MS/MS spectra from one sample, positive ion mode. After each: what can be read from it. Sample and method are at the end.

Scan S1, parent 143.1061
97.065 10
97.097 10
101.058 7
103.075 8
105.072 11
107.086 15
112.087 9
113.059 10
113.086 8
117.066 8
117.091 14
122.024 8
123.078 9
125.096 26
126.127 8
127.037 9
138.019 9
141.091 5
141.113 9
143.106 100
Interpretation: Ion formula C8H15O2+; adduct and structure open. Eluted at 263 s.
Peaks:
97.065 C6H9O+
101.058 C5H9O2+
103.075 C5H11O2+
107.086 C8H11+
113.059 C6H9O2+
117.091 C6H13O2+
125.096 C8H13O+
143.106 C8H15O2+ precursor
Possible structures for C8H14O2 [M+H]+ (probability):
0.16 CCCC1CCCC(=O)O1
0.05 4-methyl-4-(2-methylpropyl)oxetan-2-one, CC(C)CC1(C)CC(=O)O1
0.05 4,4-dimethyloxepan-2-one, CC1(C)CCCOC(=O)C1
0.74 other

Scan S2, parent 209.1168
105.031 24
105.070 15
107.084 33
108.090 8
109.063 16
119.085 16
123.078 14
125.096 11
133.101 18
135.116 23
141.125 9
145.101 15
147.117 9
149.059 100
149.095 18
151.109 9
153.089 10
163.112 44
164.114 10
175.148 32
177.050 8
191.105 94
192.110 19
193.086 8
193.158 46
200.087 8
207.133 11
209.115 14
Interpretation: Ion formula C12H17O3+; adduct and structure open. Eluted at 198 s.
Peaks:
105.031 C7H5O+
105.070 C8H9+
107.084 C8H11+
109.063 C7H9O+
119.085 C9H11+
123.078 C8H11O+
125.096 C8H13O+
133.101 C10H13+
135.116 C10H15+
145.101 C11H13+
147.117 C11H15+
149.059 C9H9O2+
149.095 C10H13O+
151.109 C10H15O+
153.089 C9H13O2+
163.112 C11H15O+
191.105 C12H15O2+
193.086 C11H13O3+
209.115 C12H17O3+ precursor

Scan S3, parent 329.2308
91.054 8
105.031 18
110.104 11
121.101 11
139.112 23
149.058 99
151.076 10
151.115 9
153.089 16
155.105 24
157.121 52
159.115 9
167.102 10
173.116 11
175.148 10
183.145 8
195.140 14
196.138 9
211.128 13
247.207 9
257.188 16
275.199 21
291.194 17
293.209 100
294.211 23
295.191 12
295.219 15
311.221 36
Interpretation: Ion formula C18H33O5+; adduct and structure open. Eluted at 265 s.
Peaks:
91.054 C7H7+
105.031 C7H5O+
121.101 C9H13+
139.112 C9H15O+
149.058 C9H9O2+
151.076 C9H11O2+
153.089 C9H13O2+
155.105 C9H15O2+
157.121 C9H17O2+
159.115 C12H15+
173.116 C9H17O3+
175.148 C13H19+
247.207 C17H27O+
257.188 C18H25O+
275.199 C18H27O2+
293.209 C18H29O3+
295.191 C17H27O4+
311.221 C18H31O4+

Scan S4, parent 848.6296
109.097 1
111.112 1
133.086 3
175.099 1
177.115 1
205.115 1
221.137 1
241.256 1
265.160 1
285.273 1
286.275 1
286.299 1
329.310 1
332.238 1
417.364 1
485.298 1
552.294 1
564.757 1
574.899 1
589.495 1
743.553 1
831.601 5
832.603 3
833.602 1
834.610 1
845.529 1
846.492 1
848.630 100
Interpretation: Ion formula C42H90NO15+; adduct and structure open. Class: Organooxygen compounds. Eluted at 430 s.
Peaks:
133.086 C6H13O3+
221.137 C10H21O5+
265.160 C12H25O6+
286.275 C17H36NO2+
743.553 C38H79O13+
831.601 C42H87O15+
832.603 C41H86NO15+
848.630 C42H90NO15+ precursor

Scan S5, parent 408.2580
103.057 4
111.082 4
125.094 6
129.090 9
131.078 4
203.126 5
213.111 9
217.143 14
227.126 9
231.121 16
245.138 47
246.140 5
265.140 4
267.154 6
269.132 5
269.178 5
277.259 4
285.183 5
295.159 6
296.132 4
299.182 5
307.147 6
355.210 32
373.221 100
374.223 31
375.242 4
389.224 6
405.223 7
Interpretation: Ion formula C19H38NO8+; adduct and structure open. This ion alone may not settle the call. Eluted at 233 s.
Peaks:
125.094 C8H13O+
129.090 C7H13O2+
203.126 C10H19O4+
213.111 C11H17O4+
217.143 C11H21O4+
231.121 C11H19O5+
245.138 C12H21O5+
296.132 C11H22NO8+
299.182 C16H27O5+
355.210 C19H31O6+
373.221 C19H33O7+

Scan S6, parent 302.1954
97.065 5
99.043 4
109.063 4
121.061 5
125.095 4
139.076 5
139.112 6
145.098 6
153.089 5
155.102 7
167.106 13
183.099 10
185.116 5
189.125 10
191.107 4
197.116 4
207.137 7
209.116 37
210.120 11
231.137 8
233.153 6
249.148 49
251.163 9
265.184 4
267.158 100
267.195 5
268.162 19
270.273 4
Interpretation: C15H28NO5+; most likely C15H24O5 as [M+NH4]+. No structure assigned. Eluted at 185 s.
Peaks:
97.065 C6H9O+
99.043 C5H7O2+
109.063 C7H9O+
125.095 C8H13O+
139.076 C8H11O2+
139.112 C9H15O+
153.089 C9H13O2+
167.106 C10H15O2+
183.099 C10H15O3+
185.116 C10H17O3+
189.125 C13H17O+
191.107 C12H15O2+
197.116 C11H17O3+
207.137 C13H19O2+
209.116 C12H17O3+
231.137 C15H19O2+
249.148 C15H21O3+
267.158 C15H23O4+

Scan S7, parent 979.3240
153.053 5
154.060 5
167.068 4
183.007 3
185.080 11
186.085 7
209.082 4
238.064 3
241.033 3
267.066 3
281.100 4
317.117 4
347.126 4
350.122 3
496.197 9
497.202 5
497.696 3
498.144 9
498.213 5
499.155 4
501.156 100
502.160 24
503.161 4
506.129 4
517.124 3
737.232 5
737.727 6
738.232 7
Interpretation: Ion formula C40H60NaO26+; adduct and structure open. Eluted at 135 s.
Peaks:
185.080 C9H13O4+

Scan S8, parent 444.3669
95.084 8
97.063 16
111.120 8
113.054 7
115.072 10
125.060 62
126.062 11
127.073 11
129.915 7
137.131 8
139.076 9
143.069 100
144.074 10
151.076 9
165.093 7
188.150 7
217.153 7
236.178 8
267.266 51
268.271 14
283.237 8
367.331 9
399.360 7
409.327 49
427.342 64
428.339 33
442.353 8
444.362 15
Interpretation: Ion formula C25H50NO5+; adduct and structure open. Eluted at 497 s.
Peaks:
95.084 C7H11+
97.063 C6H9O+
125.060 C7H9O2+
127.073 C7H11O2+
137.131 C10H17+
139.076 C8H11O2+
143.069 C7H11O3+
151.076 C9H11O2+
267.266 C18H35O+
409.327 C25H45O4+
427.342 C25H47O5+
428.339 C24H46NO5+
444.362 C25H50NO5+ precursor

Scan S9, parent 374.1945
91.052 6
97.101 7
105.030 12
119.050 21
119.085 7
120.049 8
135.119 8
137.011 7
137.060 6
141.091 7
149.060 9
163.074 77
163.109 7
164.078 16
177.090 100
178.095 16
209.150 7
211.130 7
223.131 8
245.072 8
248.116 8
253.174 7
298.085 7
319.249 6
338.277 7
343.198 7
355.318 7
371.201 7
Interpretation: Ion formula C21H28NO5+; adduct and structure open. This ion alone may not settle the call. Eluted at 383 s.
Peaks:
91.052 C7H7+
97.101 C7H13+
119.050 C8H7O+
119.085 C9H11+
137.060 C8H9O2+
141.091 C8H13O2+
149.060 C9H9O2+
163.074 C10H11O2+
163.109 C11H15O+
177.090 C11H13O2+
211.130 C12H19O3+
223.131 C13H19O3+

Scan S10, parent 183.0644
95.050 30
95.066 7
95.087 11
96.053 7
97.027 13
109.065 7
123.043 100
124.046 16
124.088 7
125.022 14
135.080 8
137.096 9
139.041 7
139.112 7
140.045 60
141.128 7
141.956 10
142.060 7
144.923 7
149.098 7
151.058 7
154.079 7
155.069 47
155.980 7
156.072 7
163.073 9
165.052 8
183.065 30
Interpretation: Ion formula C9H11O4+; adduct and structure open. Eluted at 152 s.
Peaks:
95.050 C6H7O+
97.027 C5H5O2+
109.065 C7H9O+
123.043 C7H7O2+
125.022 C6H5O3+
155.069 C8H11O3+
165.052 C9H9O3+
183.065 C9H11O4+ precursor
Possible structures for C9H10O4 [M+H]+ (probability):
0.23 Syringaldehyde, COc1cc(C=O)cc(OC)c1O
0.08 2-hydroxy-4,6-dimethoxybenzaldehyde, COc1cc(O)c(C=O)c(OC)c1
0.69 other

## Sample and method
Sample origin: Homo sapiens
Instrument: maXis
This injection: material: skin swab
Title: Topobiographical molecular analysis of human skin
